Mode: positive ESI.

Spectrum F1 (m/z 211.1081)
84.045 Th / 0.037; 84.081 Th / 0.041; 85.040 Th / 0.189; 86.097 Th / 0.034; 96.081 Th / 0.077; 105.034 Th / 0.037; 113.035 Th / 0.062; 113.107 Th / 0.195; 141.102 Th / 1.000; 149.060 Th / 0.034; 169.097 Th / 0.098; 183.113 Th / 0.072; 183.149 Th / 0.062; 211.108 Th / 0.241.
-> The ion is C10H15N2O3+. Class: Carboxylic acids and derivatives. Retention 53 s.
Assigned peaks: 84.081 C5H10N+; 85.040 C3H5N2O+; 96.081 C6H10N+; 113.035 C4H5N2O2+ loss of C6H10O; 113.107 C6H13N2+ loss of C4H2O3; 141.102 C7H13N2O+ loss of C3H2O2; 169.097 C8H13N2O2+ loss of C2H2O; 183.113 C9H15N2O2+ loss of CO; 211.108 precursor

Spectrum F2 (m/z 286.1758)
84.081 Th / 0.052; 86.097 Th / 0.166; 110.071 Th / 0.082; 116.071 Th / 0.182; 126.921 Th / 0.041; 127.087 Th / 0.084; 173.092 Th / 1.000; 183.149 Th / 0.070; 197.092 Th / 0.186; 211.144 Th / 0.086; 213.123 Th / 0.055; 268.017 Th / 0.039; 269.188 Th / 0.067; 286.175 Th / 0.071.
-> Ion C13H24N3O4+, likely [M+H]+ of C13H23N3O4; structure open. Class: Carboxylic acids and derivatives. Retention 52 s.
Assigned peaks: 84.081 C5H10N+; 86.097 C5H12N+; 110.071 C5H8N3+; 116.071 C5H10NO2+; 127.087 C6H11N2O+; 173.092 C7H13N2O3+; 183.149 C10H19N2O+; 197.092 C9H13N2O3+ loss of C4H11NO; 211.144 C11H19N2O2+ loss of C2H5NO2; 213.123 C10H17N2O3+ loss of C3H7NO; 286.175 precursor
Structure candidates for C13H23N3O4 [M+H]+, most likely first: 0.30 Leu-Pro-Gly, CC(C)CC(N)C(=O)N1CCCC1C(=O)NCC(=O)O; 0.25 Ile-Pro-Gly, CCC(C)C(N)C(=O)N1CCCC1C(=O)NCC(=O)O; 0.45 not listed

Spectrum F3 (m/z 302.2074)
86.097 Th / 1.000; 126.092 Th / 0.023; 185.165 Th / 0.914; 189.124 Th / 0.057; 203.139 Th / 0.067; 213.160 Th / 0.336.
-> Ion C14H28N3O4+, likely [M+H]+ of C14H27N3O4; structure open. Class: Polypeptides. Retention 48 s.
Assigned peaks: 86.097 C5H12N+; 185.165 C10H21N2O+; 189.124 C8H17N2O3+; 203.139 C9H19N2O3+ loss of C5H9NO; 213.160 C11H21N2O2+ loss of C3H7NO2

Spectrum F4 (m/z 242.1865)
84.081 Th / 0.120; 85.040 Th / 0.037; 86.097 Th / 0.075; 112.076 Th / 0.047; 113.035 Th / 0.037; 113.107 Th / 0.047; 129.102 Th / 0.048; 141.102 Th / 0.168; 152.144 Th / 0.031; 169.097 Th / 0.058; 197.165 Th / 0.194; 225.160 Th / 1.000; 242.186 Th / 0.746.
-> Ion C12H24N3O2+, likely [M+H]+ of C12H23N3O2; structure open. Retention 38 s.
Assigned peaks: 84.081 C5H10N+; 86.097 C5H12N+; 112.076 C6H10NO+; 113.107 C6H13N2+; 129.102 C6H13N2O+; 141.102 C7H13N2O+; 169.097 C8H13N2O2+ loss of C4H11N; 197.165 C11H21N2O+ loss of CH3NO; 225.160 C12H21N2O2+ loss of NH3; 242.186 precursor
Structure candidates for C12H23N3O2 [M+H]+, most likely first: 0.40 3-(4-aminobutyl)-6-(2-methylpropyl)piperazine-2,5-dione, CC(C)CC1NC(=O)C(CCCCN)NC1=O; 0.10 3-(4-aminobutyl)-6-[(2S)-butan-2-yl]piperazine-2,5-dione, CCC(C)C1NC(=O)C(CCCCN)NC1=O (in silico); 0.50 not listed

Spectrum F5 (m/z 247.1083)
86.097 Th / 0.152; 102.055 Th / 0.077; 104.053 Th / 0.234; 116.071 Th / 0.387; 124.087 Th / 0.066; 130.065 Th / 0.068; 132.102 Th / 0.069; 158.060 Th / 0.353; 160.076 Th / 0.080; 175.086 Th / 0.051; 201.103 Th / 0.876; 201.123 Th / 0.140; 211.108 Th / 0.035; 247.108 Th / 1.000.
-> Ion C13H15N2O3+, likely [M+H]+ of C13H14N2O3; structure open. Class: Carboxylic acids and derivatives. Retention 42 s.
Assigned peaks: 102.055 C4H8NO2+; 116.071 C5H10NO2+; 130.065 C9H8N+; 158.060 C10H8NO+ loss of C3H7NO2; 160.076 C10H10NO+ loss of C3H5NO2; 175.086 C10H11N2O+ loss of C3H4O2; 201.103 C12H13N2O+ loss of CH2O2; 247.108 precursor
Structure candidates for C13H14N2O3 [M+H]+, most likely first: 0.13 CC1NC(C(=O)O)CC12C(=O)Nc1ccccc12 (in silico); 0.87 not listed

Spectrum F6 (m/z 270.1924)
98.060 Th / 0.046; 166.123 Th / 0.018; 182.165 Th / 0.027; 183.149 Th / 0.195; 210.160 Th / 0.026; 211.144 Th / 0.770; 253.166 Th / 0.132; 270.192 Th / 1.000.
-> The ion is C12H24N5O2+. Class: Carboxylic acids and derivatives. Retention 49 s.
Assigned peaks: 98.060 C5H8NO+; 183.149 C10H19N2O+ loss of C2H5N3O; 211.144 C11H19N2O2+ loss of CH5N3; 253.166 C12H21N4O2+ loss of NH3; 270.192 precursor

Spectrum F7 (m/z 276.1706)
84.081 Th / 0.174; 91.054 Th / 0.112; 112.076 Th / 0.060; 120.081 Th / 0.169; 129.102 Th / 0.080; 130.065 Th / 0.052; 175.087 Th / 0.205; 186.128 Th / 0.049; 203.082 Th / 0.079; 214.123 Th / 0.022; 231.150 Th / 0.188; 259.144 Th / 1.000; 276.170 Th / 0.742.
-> The ion is C15H22N3O2+. Class: Carboxylic acids and derivatives. Retention 45 s.
Assigned peaks: 84.081 C5H10N+; 91.054 C7H7+; 112.076 C6H10NO+; 120.081 C8H10N+; 129.102 C6H13N2O+; 130.065 C9H8N+; 175.087 C10H11N2O+; 186.128 C13H16N+ loss of C2H6N2O2; 203.082 C11H11N2O2+ loss of C4H11N; 231.150 C14H19N2O+ loss of CH3NO; 259.144 C15H19N2O2+ loss of NH3; 276.170 precursor
Structure candidates for C15H21N3O2 [M+H]+, most likely first: 0.41 3-(4-aminobutyl)-6-benzylpiperazine-2,5-dione, NCCCCC1NC(=O)C(Cc2ccccc2)NC1=O; 0.59 not listed

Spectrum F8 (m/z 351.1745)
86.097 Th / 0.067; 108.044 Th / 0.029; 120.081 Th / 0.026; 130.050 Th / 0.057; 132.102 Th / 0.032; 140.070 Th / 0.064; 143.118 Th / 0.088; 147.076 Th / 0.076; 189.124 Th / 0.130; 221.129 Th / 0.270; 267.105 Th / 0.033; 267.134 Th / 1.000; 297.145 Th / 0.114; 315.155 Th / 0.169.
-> Ion C14H27N2O8+, likely [M+H]+ of C14H26N2O8; structure open. Class: Carboxylic acids and derivatives. Retention 41 s.
Assigned peaks: 86.097 C5H12N+; 130.050 C5H8NO3+; 140.070 C7H10NO2+; 143.118 C7H15N2O+; 147.076 C5H11N2O3+; 189.124 C8H17N2O3+; 221.129 C12H17N2O2+; 267.134 C13H19N2O4+ loss of CH8O4; 297.145 C14H21N2O5+ loss of 3 H2O; 315.155 C14H23N2O6+ loss of 2 H2O

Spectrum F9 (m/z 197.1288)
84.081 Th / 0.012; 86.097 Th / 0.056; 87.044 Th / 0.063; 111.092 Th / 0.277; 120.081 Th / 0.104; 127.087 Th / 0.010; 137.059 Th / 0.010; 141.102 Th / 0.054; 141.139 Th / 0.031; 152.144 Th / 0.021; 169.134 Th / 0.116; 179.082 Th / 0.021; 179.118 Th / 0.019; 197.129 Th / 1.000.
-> The ion is C10H17N2O2+. Retention 41 s.
Assigned peaks: 84.081 C5H10N+; 86.097 C5H12N+; 87.044 C4H7O2+; 111.092 C6H11N2+ loss of C4H6O2; 120.081 C8H10N+ loss of C2H7NO2; 141.102 C7H13N2O+ loss of C3H4O; 141.139 C8H17N2+ loss of C2O2; 169.134 C9H17N2O+ loss of CO; 179.118 C10H15N2O+ loss of H2O; 197.129 precursor

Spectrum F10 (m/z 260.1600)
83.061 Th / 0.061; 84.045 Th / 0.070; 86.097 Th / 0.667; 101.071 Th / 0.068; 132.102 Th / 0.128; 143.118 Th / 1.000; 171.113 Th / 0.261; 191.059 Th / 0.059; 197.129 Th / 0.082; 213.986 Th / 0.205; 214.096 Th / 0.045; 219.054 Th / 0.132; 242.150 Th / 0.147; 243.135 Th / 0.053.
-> Ion C11H22N3O4+, likely [M+H]+ of C11H21N3O4; structure open. Retention 40 s.
Assigned peaks: 83.061 C4H7N2+; 84.045 C4H6NO+; 86.097 C5H12N+; 101.071 C4H9N2O+; 132.102 C6H14NO2+; 143.118 C7H15N2O+; 171.113 C8H15N2O2+ loss of C3H7NO2; 197.129 C10H17N2O2+ loss of CH5NO2; 242.150 C11H20N3O3+ loss of H2O; 243.135 C11H19N2O4+ loss of NH3
Structure candidates for C11H21N3O4 [M+H]+, most likely first: 0.22 Gly-Ile-Ala, CCC(C)C(NC(=O)CN)C(=O)NC(C)C(=O)O; 0.06 Gly-Leu-Ala, CC(C)CC(NC(=O)CN)C(=O)NC(C)C(=O)O; 0.05 Gly-Ala-Ile, CCC(C)C(NC(=O)C(C)NC(=O)CN)C(=O)O; 0.67 not listed

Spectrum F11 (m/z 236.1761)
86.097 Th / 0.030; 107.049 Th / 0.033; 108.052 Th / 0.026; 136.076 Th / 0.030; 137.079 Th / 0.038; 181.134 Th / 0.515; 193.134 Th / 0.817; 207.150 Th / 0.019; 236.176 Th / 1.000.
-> Ion C13H22N3O+, likely [M+H]+ of C13H21N3O; structure open. Retention 38 s.
Assigned peaks: 107.049 C7H7O+; 181.134 C10H17N2O+ loss of C3H5N; 193.134 C11H17N2O+ loss of C2H5N; 236.176 precursor

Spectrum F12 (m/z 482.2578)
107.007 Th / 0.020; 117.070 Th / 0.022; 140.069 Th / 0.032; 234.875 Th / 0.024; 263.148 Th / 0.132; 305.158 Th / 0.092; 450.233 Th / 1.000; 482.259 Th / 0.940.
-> No annotation. Retention 50 s.

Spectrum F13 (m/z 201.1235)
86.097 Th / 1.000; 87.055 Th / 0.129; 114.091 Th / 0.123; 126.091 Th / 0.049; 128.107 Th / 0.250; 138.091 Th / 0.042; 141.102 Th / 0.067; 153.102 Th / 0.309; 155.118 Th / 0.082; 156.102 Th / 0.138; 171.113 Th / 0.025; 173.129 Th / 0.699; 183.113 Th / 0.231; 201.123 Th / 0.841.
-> The ion is C9H17N2O3+. Retention 39 s.
Assigned peaks: 86.097 C5H12N+; 87.055 C3H7N2O+; 114.091 C6H12NO+ loss of C3H5NO2; 126.091 C7H12NO+ loss of C2H5NO2; 128.107 C7H14NO+ loss of C2H3NO2; 138.091 C8H12NO+ loss of CH5NO2; 141.102 C7H13N2O+ loss of C2H4O2; 153.102 C8H13N2O+ loss of CH4O2; 155.118 C8H15N2O+ loss of CH2O2; 156.102 C8H14NO2+ loss of CH3NO; 173.129 C8H17N2O2+ loss of CO; 183.113 C9H15N2O2+ loss of H2O; 201.123 precursor

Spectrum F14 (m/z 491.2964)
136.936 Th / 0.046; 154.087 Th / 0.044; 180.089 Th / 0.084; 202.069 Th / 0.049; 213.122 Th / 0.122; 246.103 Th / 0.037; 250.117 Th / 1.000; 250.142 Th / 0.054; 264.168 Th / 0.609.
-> Unknown. Retention 43 s.

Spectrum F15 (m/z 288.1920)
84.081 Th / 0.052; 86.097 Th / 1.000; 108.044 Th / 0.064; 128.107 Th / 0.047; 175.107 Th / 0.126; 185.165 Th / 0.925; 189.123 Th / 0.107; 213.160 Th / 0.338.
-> Ion C13H26N3O4+, likely [M+H]+ of C13H25N3O4; structure open. Retention 41 s.
Assigned peaks: 84.081 C5H10N+; 86.097 C5H12N+; 108.044 C6H6NO+; 128.107 C7H14NO+; 175.107 C7H15N2O3+; 185.165 C10H21N2O+; 189.123 C8H17N2O3+ loss of C5H9NO; 213.160 C11H21N2O2+ loss of C2H5NO2

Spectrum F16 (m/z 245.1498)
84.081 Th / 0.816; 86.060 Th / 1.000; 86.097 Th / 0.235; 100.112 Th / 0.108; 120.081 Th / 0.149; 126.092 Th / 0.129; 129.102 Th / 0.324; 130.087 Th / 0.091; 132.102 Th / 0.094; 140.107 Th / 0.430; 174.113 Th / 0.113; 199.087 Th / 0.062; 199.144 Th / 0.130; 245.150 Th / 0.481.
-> Ion C11H21N2O4+, likely [M+H]+ of C11H20N2O4; structure open. Class: Carboxylic acids and derivatives. Retention 53 s.
Assigned peaks: 84.081 C5H10N+; 86.060 C4H8NO+; 86.097 C5H12N+; 100.112 C6H14N+; 120.081 C8H10N+; 126.092 C7H12NO+; 129.102 C6H13N2O+; 130.087 C6H12NO2+; 132.102 C6H14NO2+; 140.107 C8H14NO+; 174.113 C8H16NO3+ loss of C3H5NO; 199.144 C10H19N2O2+ loss of CH2O2; 245.150 precursor
Structure candidates for C11H20N2O4 [M+H]+, most likely first: 0.08 Hydroxyprolyl-Isoleucine, CCC(C)C(NC(=O)C1CC(O)CN1)C(=O)O; 0.07 hydroxyprolyl-l-leucine, CC(C)CC(NC(=O)C1CC(O)CN1)C(=O)O; 0.85 not listed

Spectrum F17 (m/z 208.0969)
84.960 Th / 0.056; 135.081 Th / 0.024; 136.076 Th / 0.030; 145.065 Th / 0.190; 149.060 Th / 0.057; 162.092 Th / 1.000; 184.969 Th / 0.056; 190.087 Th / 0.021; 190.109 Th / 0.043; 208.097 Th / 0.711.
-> Ion C11H14NO3+, likely [M+H]+ of C11H13NO3; structure open. Class: Tetrahydroisoquinolines. Retention 39 s.
Assigned peaks: 145.065 C10H9O+ loss of CH5NO2; 149.060 C9H9O2+ loss of C2H5NO; 162.092 C10H12NO+ loss of CH2O2; 208.097 precursor

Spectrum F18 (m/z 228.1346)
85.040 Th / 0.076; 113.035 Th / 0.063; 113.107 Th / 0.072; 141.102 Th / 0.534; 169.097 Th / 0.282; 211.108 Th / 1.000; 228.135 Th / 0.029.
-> Ion C10H18N3O3+, likely [M+H]+ of C10H17N3O3; structure open. Retention 43 s.
Assigned peaks: 85.040 C3H5N2O+; 113.035 C4H5N2O2+; 113.107 C6H13N2+; 141.102 C7H13N2O+ loss of C3H5NO2; 169.097 C8H13N2O2+ loss of C2H5NO; 211.108 C10H15N2O3+ loss of NH3; 228.135 precursor
Structure candidates for C10H17N3O3 [M+H]+, most likely first: 0.39 Cordycedipeptide A, CCC(C)C1NC(=O)C(CC(N)=O)NC1=O; 0.20 CC(C)CC1NC(=O)C(CC(N)=O)NC1=O; 0.41 not listed

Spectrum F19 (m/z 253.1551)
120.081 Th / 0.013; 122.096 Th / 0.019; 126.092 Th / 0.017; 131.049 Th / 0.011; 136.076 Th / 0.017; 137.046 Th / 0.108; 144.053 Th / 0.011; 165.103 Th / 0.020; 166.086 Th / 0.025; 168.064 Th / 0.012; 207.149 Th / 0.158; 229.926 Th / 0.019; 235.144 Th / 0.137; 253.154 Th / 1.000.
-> The ion is C13H21N2O3+. Retention 47 s.
Assigned peaks: 120.081 C8H10N+; 122.096 C8H12N+; 126.092 C7H12NO+; 131.049 C9H7O+; 136.076 C8H10NO+; 165.103 C9H13N2O+ loss of C4H8O2; 166.086 C9H12NO2+ loss of C4H9NO; 207.149 C12H19N2O+ loss of CH2O2; 235.144 C13H19N2O2+ loss of H2O; 253.154 precursor
Structure candidates for C13H20N2O3 [M+H]+, most likely first: 0.33 NCCCCNC(Cc1ccc(O)cc1)C(=O)O; 0.67 not listed

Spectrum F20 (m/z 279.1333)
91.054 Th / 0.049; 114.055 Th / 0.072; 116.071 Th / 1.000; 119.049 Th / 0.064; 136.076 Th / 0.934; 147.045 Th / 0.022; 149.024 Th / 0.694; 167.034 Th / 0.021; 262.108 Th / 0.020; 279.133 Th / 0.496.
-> Ion C14H19N2O4+, likely [M+H]+ of C14H18N2O4; structure open. Retention 46 s.
Assigned peaks: 91.054 C7H7+; 114.055 C5H8NO2+; 116.071 C5H10NO2+; 119.049 C8H7O+; 136.076 C8H10NO+; 149.024 C8H5O3+; 279.133 precursor
Structure candidates for C14H18N2O4 [M+H]+, most likely first: 0.30 tyrosyl-proline, NC(Cc1ccc(O)cc1)C(=O)N1CCCC1C(=O)O; 0.70 not listed

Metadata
Organism or sample type: Amycolatopsis
MS platform: Q-Exactive
Preparation in this study: Cell culture extracts analysed by LC-MS/MS on a Q-Exactive instrument.
Study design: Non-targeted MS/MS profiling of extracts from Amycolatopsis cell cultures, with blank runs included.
Material: cell culture extract
Method: Q-Exactive LC-MS/MS
Project: Amycolatopsis Extracts
